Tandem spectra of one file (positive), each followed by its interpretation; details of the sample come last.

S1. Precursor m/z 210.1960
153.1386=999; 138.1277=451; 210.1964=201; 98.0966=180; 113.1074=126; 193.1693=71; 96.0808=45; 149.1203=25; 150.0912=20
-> C12H24N3+; most likely C12H23N3 as [M+H]+. No structure assigned. Eluted at 39.2 min.
Assigned peaks: 96.0808: C6H10N+ loss of C6H14N2 | 98.0966: C6H12N+ loss of C6H12N2 | 113.1074: C6H13N2+ loss of C6H11N | 138.1277: C9H16N+ loss of C3H8N2 | 153.1386: C9H17N2+ loss of C3H7N | 193.1693: C12H21N2+ loss of NH3 | 210.1964: C12H24N3+ (precursor)

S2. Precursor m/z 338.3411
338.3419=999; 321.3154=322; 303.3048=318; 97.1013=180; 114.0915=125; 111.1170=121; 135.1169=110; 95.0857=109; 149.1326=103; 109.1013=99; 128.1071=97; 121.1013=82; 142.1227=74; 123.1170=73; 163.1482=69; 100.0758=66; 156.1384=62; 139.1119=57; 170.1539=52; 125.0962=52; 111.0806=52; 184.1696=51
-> C22H43NO, seen as [M+H]+: FA 22:1 amide. The chain is known only by its carbons and double bonds. Eluted at 39.2 min.
Assigned peaks: 95.0857: C7H11+ | 97.1013: C7H13+ | 100.0758: C5H10NO+ | 109.1013: C8H13+ | 111.0806: C7H11O+ | 111.1170: C8H15+ | 114.0915: C6H12NO+ | 121.1013: C9H13+ | 123.1170: C9H15+ | 125.0962: C8H13O+ | 128.1071: C7H14NO+ | 135.1169: C10H15+ | 139.1119: C9H15O+ loss of C13H29N | 142.1227: C8H16NO+ loss of C14H28 | 149.1326: C11H17+ loss of C11H27NO | 156.1384: C9H18NO+ loss of C13H26 | 163.1482: C12H19+ loss of C10H25NO | 170.1539: C10H20NO+ loss of C12H24 | 184.1696: C11H22NO+ loss of C11H22 | 303.3048: C22H39+ loss of H2O + NH3 | 321.3154: C22H41O+ loss of NH3 | 338.3419: C22H44NO+ (precursor)

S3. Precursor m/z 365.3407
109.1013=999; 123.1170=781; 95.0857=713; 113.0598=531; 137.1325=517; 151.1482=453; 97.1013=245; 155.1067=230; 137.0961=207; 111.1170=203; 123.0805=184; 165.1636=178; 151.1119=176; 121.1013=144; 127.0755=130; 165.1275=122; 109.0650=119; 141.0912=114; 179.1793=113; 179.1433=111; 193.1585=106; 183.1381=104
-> Composition C24H45O2+; not identified further. Eluted at 39.2 min.
Assigned peaks: 95.0857: C7H11+ | 97.1013: C7H13+ | 109.0650: C7H9O+ | 109.1013: C8H13+ | 111.1170: C8H15+ | 113.0598: C6H9O2+ | 121.1013: C9H13+ | 123.0805: C8H11O+ | 123.1170: C9H15+ | 127.0755: C7H11O2+ | 137.0961: C9H13O+ | 137.1325: C10H17+ | 141.0912: C8H13O2+ | 151.1119: C10H15O+ | 151.1482: C11H19+ | 155.1067: C9H15O2+ | 165.1275: C11H17O+ | 165.1636: C12H21+ | 179.1433: C12H19O+ loss of C12H26O | 179.1793: C13H23+ loss of C11H22O2 | 183.1381: C11H19O2+ loss of C13H26 | 193.1585: C13H21O+ loss of C11H24O

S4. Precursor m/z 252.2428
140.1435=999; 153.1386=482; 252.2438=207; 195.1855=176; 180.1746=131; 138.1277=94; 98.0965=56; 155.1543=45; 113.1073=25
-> C15H30N3+; most likely C15H29N3 as [M+H]+. No structure assigned. Eluted at 39.3 min.
Assigned peaks: 98.0965: C6H12N+ loss of C9H18N2 | 138.1277: C9H16N+ loss of C6H14N2 | 140.1435: C9H18N+ loss of C6H12N2 | 153.1386: C9H17N2+ loss of C6H13N | 155.1543: C9H19N2+ loss of C6H11N | 180.1746: C12H22N+ loss of C3H8N2 | 195.1855: C12H23N2+ loss of C3H7N | 252.2438: C15H30N3+ (precursor)

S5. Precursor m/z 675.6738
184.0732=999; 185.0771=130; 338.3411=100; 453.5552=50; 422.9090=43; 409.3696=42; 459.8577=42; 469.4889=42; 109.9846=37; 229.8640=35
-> Unassigned. Eluted at 39.3 min.

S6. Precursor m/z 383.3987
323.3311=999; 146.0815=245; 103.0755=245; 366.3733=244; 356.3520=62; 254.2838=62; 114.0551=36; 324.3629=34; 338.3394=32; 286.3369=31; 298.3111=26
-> C24H51N2O+; most likely C24H50N2O as [M+H]+. No structure assigned. Eluted at 39.5 min.
Assigned peaks: 254.2838: C17H36N+ loss of C7H15NO | 323.3311: C22H43O+ loss of C2H8N2 | 366.3733: C24H48NO+ loss of NH3

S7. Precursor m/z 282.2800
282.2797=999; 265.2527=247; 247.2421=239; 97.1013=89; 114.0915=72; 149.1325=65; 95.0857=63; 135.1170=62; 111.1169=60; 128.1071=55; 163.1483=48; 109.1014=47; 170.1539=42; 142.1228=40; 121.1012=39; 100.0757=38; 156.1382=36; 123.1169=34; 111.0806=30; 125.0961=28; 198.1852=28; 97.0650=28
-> C18H35NO, seen as [M+H]+: FA 18:1 amide. (fatty acid amide). Eluted at 39.6 min.
Assigned peaks: 95.0857: C7H11+ loss of C11H25NO | 97.0650: C6H9O+ loss of C12H27N | 97.1013: C7H13+ loss of C11H23NO | 100.0757: C5H10NO+ loss of C13H26 | 109.1014: C8H13+ loss of C10H23NO | 111.0806: C7H11O+ loss of C11H25N | 111.1169: C8H15+ loss of C10H21NO | 114.0915: C6H12NO+ loss of C12H24 | 121.1012: C9H13+ loss of C9H23NO | 123.1169: C9H15+ loss of C9H21NO | 125.0961: C8H13O+ loss of C10H23N | 128.1071: C7H14NO+ loss of C11H22 | 135.1170: C10H15+ loss of C8H21NO | 142.1228: C8H16NO+ loss of C10H20 | 149.1325: C11H17+ loss of C7H19NO | 156.1382: C9H18NO+ loss of C9H18 | 170.1539: C10H20NO+ loss of C8H16 | 198.1852: C12H24NO+ loss of C6H12 | 247.2421: C18H31+ loss of H2O + NH3 | 265.2527: C18H33O+ loss of NH3 | 282.2797: C18H36NO+ (precursor)

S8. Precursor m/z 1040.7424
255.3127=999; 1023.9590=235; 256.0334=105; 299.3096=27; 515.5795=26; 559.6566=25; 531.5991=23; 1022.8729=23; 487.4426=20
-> Unassigned. Eluted at 39.7 min.

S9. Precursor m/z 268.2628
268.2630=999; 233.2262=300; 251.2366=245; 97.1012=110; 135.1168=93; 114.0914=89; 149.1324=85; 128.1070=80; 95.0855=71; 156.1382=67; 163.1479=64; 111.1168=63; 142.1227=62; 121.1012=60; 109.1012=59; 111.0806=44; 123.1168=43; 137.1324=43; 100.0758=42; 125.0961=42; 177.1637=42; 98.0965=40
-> Composition C17H34NO+; not identified further. Eluted at 39.8 min.
Assigned peaks: 95.0855: C7H11+ loss of C10H23NO | 97.1012: C7H13+ loss of C10H21NO | 98.0965: C6H12N+ loss of C11H22O | 100.0758: C5H10NO+ loss of C12H24 | 109.1012: C8H13+ loss of C9H21NO | 111.0806: C7H11O+ loss of C10H23N | 111.1168: C8H15+ loss of C9H19NO | 114.0914: C6H12NO+ loss of C11H22 | 121.1012: C9H13+ loss of C8H21NO | 123.1168: C9H15+ loss of C8H19NO | 125.0961: C8H13O+ loss of C9H21N | 128.1070: C7H14NO+ loss of C10H20 | 135.1168: C10H15+ loss of C7H19NO | 137.1324: C10H17+ loss of C7H17NO | 142.1227: C8H16NO+ loss of C9H18 | 156.1382: C9H18NO+ loss of C8H16 | 233.2262: C17H29+ loss of H2O + NH3 | 251.2366: C17H31O+ loss of NH3 | 268.2630: C17H34NO+ (precursor)

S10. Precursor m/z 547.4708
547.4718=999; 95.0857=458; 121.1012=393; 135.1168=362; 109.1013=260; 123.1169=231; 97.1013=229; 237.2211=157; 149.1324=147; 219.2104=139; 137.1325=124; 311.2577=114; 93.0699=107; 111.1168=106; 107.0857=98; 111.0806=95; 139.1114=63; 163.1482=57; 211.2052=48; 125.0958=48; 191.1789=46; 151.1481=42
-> C35H63O4+; most likely C35H64O5 as [M+H-H2O]+. No structure assigned. Likely class: Glycerolipids. Eluted at 40.0 min.
Assigned peaks: 93.0699: C7H9+ | 95.0857: C7H11+ | 97.1013: C7H13+ | 107.0857: C8H11+ | 109.1013: C8H13+ | 111.0806: C7H11O+ | 111.1168: C8H15+ | 121.1012: C9H13+ | 123.1169: C9H15+ | 125.0958: C8H13O+ | 135.1168: C10H15+ | 137.1325: C10H17+ | 139.1114: C9H15O+ | 149.1324: C11H17+ | 151.1481: C11H19+ | 163.1482: C12H19+ | 191.1789: C14H23+ | 211.2052: C14H27O+ | 219.2104: C16H27+ | 237.2211: C16H29O+ | 311.2577: C19H35O3+ | 547.4718: C35H63O4+ (precursor)

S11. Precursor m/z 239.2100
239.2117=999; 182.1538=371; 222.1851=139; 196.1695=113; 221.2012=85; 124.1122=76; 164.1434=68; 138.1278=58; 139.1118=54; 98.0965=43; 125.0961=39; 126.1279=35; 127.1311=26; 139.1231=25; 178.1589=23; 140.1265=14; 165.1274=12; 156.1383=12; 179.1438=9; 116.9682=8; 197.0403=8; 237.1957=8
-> Composition C14H27N2O+; not identified further. Eluted at 40.2 min.
Assigned peaks: 98.0965: C6H12N+ loss of C8H15NO | 124.1122: C8H14N+ loss of C6H13NO | 125.0961: C8H13O+ loss of C6H14N2 | 126.1279: C8H16N+ loss of C6H11NO | 138.1278: C9H16N+ loss of C5H11NO | 139.1118: C9H15O+ loss of C5H12N2 | 139.1231: C8H15N2+ loss of C6H12O | 164.1434: C11H18N+ loss of C3H9NO | 178.1589: C12H20N+ loss of C2H7NO | 182.1538: C11H20NO+ loss of C3H7N | 196.1695: C12H22NO+ loss of C2H5N | 221.2012: C14H25N2+ loss of H2O | 222.1851: C14H24NO+ loss of NH3 | 239.2117: C14H27N2O+ (precursor)

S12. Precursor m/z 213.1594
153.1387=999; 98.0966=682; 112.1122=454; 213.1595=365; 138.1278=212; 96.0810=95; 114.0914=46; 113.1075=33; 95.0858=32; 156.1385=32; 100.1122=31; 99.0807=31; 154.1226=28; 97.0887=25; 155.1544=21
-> C11H21N2O2+; most likely C11H20N2O2 as [M+H]+. No structure assigned. Eluted at 40.2 min.
Assigned peaks: 96.0810: C6H10N+ loss of C5H11NO2 | 98.0966: C6H12N+ loss of C5H9NO2 | 112.1122: C7H14N+ loss of C4H7NO2 | 114.0914: C6H12NO+ loss of C5H9NO | 138.1278: C9H16N+ loss of C2H5NO2 | 153.1387: C9H17N2+ loss of C2H4O2 | 213.1595: C11H21N2O2+ (precursor)

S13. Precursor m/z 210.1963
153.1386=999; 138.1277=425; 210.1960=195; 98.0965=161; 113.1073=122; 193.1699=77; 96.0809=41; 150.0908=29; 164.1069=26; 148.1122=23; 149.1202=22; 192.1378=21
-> C12H24N3+; most likely C12H23N3 as [M+H]+. No structure assigned. Eluted at 40.3 min.
Assigned peaks: 96.0809: C6H10N+ loss of C6H14N2 | 98.0965: C6H12N+ loss of C6H12N2 | 113.1073: C6H13N2+ loss of C6H11N | 138.1277: C9H16N+ loss of C3H8N2 | 153.1386: C9H17N2+ loss of C3H7N | 193.1699: C12H21N2+ loss of NH3 | 210.1960: C12H24N3+ (precursor)

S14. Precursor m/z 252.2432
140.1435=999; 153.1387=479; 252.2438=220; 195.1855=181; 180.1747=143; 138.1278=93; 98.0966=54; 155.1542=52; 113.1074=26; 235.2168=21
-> C15H30N3+; most likely C15H29N3 as [M+H]+. No structure assigned. Eluted at 40.3 min.
Assigned peaks: 98.0966: C6H12N+ loss of C9H18N2 | 138.1278: C9H16N+ loss of C6H14N2 | 140.1435: C9H18N+ loss of C6H12N2 | 153.1387: C9H17N2+ loss of C6H13N | 155.1542: C9H19N2+ loss of C6H11N | 180.1747: C12H22N+ loss of C3H8N2 | 195.1855: C12H23N2+ loss of C3H7N | 252.2438: C15H30N3+ (precursor)

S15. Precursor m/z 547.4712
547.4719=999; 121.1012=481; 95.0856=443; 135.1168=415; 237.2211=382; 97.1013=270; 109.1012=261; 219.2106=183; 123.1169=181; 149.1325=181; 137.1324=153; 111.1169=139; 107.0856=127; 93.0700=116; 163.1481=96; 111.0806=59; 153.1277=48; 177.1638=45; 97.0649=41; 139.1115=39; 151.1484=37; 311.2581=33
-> C35H63O4+; most likely C35H64O5 as [M+H-H2O]+. No structure assigned. Eluted at 41.1 min.
Assigned peaks: 93.0700: C7H9+ | 95.0856: C7H11+ | 97.0649: C6H9O+ | 97.1013: C7H13+ | 107.0856: C8H11+ | 109.1012: C8H13+ | 111.0806: C7H11O+ | 111.1169: C8H15+ | 121.1012: C9H13+ | 123.1169: C9H15+ | 135.1168: C10H15+ | 137.1324: C10H17+ | 139.1115: C9H15O+ | 149.1325: C11H17+ | 151.1484: C11H19+ | 153.1277: C10H17O+ | 163.1481: C12H19+ | 177.1638: C13H21+ | 219.2106: C16H27+ | 237.2211: C16H29O+ | 311.2581: C19H35O3+ | 547.4719: C35H63O4+ (precursor)

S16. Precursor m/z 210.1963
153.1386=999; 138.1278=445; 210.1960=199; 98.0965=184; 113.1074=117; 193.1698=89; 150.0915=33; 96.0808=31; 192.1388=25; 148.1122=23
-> C12H24N3+; most likely C12H23N3 as [M+H]+. No structure assigned. Eluted at 41.3 min.
Assigned peaks: 98.0965: C6H12N+ loss of C6H12N2 | 113.1074: C6H13N2+ loss of C6H11N | 138.1278: C9H16N+ loss of C3H8N2 | 153.1386: C9H17N2+ loss of C3H7N | 193.1698: C12H21N2+ loss of NH3 | 210.1960: C12H24N3+ (precursor)

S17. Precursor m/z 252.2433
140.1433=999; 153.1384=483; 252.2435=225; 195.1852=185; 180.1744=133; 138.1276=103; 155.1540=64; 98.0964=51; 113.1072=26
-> C15H30N3+; most likely C15H29N3 as [M+H]+. No structure assigned. Eluted at 41.3 min.
Assigned peaks: 98.0964: C6H12N+ loss of C9H18N2 | 138.1276: C9H16N+ loss of C6H14N2 | 140.1433: C9H18N+ loss of C6H12N2 | 153.1384: C9H17N2+ loss of C6H13N | 155.1540: C9H19N2+ loss of C6H11N | 180.1744: C12H22N+ loss of C3H8N2 | 195.1852: C12H23N2+ loss of C3H7N | 252.2435: C15H30N3+ (precursor)

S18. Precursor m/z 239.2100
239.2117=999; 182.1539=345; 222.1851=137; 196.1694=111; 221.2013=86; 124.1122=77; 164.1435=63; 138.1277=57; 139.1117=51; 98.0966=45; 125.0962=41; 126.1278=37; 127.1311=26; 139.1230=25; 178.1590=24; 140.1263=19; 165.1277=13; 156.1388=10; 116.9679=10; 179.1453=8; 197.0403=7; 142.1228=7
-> Composition C14H27N2O+; not identified further. Eluted at 41.4 min.
Assigned peaks: 98.0966: C6H12N+ loss of C8H15NO | 124.1122: C8H14N+ loss of C6H13NO | 125.0962: C8H13O+ loss of C6H14N2 | 126.1278: C8H16N+ loss of C6H11NO | 138.1277: C9H16N+ loss of C5H11NO | 139.1117: C9H15O+ loss of C5H12N2 | 139.1230: C8H15N2+ loss of C6H12O | 164.1435: C11H18N+ loss of C3H9NO | 178.1590: C12H20N+ loss of C2H7NO | 182.1539: C11H20NO+ loss of C3H7N | 196.1694: C12H22NO+ loss of C2H5N | 221.2013: C14H25N2+ loss of H2O | 222.1851: C14H24NO+ loss of NH3 | 239.2117: C14H27N2O+ (precursor)

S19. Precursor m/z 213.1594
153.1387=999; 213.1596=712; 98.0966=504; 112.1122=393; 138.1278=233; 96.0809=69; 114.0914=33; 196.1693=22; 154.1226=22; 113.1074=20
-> C11H21N2O2+; most likely C11H20N2O2 as [M+H]+. No structure assigned. Eluted at 41.5 min.
Assigned peaks: 96.0809: C6H10N+ loss of C5H11NO2 | 98.0966: C6H12N+ loss of C5H9NO2 | 112.1122: C7H14N+ loss of C4H7NO2 | 138.1278: C9H16N+ loss of C2H5NO2 | 153.1387: C9H17N2+ loss of C2H4O2 | 213.1596: C11H21N2O2+ (precursor)

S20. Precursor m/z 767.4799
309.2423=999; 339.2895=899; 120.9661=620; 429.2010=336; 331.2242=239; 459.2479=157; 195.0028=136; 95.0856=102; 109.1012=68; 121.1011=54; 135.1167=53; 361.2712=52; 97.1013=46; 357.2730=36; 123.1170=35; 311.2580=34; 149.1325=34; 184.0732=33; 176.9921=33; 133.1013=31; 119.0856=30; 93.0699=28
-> C40H73NaO10P+; most likely C40H73O10P as [M+Na]+. No structure assigned. Likely class: Glycerophospholipids. Eluted at 41.9 min.
Assigned peaks: 95.0856: C7H11+ | 97.1013: C7H13+ | 109.1012: C8H13+ | 121.1011: C9H13+ | 135.1167: C10H15+ | 195.0028: C3H9NaO6P+ | 331.2242: C19H32NaO3+

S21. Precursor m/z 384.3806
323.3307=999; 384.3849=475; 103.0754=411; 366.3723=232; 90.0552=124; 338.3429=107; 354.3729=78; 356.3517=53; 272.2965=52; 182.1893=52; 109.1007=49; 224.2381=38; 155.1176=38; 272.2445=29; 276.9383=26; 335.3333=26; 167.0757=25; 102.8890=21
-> C24H50NO2+; most likely C24H49NO2 as [M+H]+. No structure assigned. Eluted at 42.1 min.
Assigned peaks: 90.0552: C3H8NO2+ | 103.0754: C5H11O2+ | 109.1007: C8H13+ | 182.1893: C12H24N+ | 272.2965: C17H38NO+ loss of C7H12O | 323.3307: C22H43O+ loss of C2H7NO | 338.3429: C22H44NO+ loss of C2H6O | 354.3729: C23H48NO+ loss of CH2O | 356.3517: C22H46NO2+ loss of C2H4 | 366.3723: C24H48NO+ loss of H2O | 384.3849: C24H50NO2+ (precursor)

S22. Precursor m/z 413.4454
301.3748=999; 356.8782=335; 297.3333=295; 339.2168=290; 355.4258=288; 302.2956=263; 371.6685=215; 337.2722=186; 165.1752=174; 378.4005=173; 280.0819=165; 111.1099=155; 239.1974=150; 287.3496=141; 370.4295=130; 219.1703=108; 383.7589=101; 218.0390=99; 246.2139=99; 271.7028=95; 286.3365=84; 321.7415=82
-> No confident match or formula. Eluted at 42.3 min.

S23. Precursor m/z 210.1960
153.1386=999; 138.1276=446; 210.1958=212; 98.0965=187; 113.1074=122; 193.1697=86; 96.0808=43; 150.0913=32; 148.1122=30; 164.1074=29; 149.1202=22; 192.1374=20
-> C12H24N3+; most likely C12H23N3 as [M+H]+. No structure assigned. Eluted at 42.4 min.
Assigned peaks: 96.0808: C6H10N+ loss of C6H14N2 | 98.0965: C6H12N+ loss of C6H12N2 | 113.1074: C6H13N2+ loss of C6H11N | 138.1276: C9H16N+ loss of C3H8N2 | 153.1386: C9H17N2+ loss of C3H7N | 193.1697: C12H21N2+ loss of NH3 | 210.1958: C12H24N3+ (precursor)

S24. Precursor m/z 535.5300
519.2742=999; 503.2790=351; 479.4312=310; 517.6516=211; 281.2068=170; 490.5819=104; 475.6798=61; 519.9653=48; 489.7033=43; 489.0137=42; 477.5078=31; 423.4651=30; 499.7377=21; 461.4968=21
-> Unknown. Eluted at 42.5 min.

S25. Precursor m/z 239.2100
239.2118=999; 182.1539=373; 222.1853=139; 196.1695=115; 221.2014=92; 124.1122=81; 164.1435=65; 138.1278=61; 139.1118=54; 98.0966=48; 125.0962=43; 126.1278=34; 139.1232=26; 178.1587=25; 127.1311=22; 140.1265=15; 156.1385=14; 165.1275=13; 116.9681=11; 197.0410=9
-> Composition C14H27N2O+; not identified further. Eluted at 42.6 min.
Assigned peaks: 98.0966: C6H12N+ loss of C8H15NO | 124.1122: C8H14N+ loss of C6H13NO | 125.0962: C8H13O+ loss of C6H14N2 | 126.1278: C8H16N+ loss of C6H11NO | 138.1278: C9H16N+ loss of C5H11NO | 139.1118: C9H15O+ loss of C5H12N2 | 139.1232: C8H15N2+ loss of C6H12O | 164.1435: C11H18N+ loss of C3H9NO | 178.1587: C12H20N+ loss of C2H7NO | 182.1539: C11H20NO+ loss of C3H7N | 196.1695: C12H22NO+ loss of C2H5N | 221.2014: C14H25N2+ loss of H2O | 222.1853: C14H24NO+ loss of NH3 | 239.2118: C14H27N2O+ (precursor)

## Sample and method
Source: Homo sapiens
Acquired on: LTQ Orbitrap Velos
Sample metadata: treatment: icMERS-CoV infection; time: 36 h; method: lipidomics LC-MS/MS positive mode, HSS T3 column, LTQ Orbitrap Velos; material: primary human airway epithelial cells
Project: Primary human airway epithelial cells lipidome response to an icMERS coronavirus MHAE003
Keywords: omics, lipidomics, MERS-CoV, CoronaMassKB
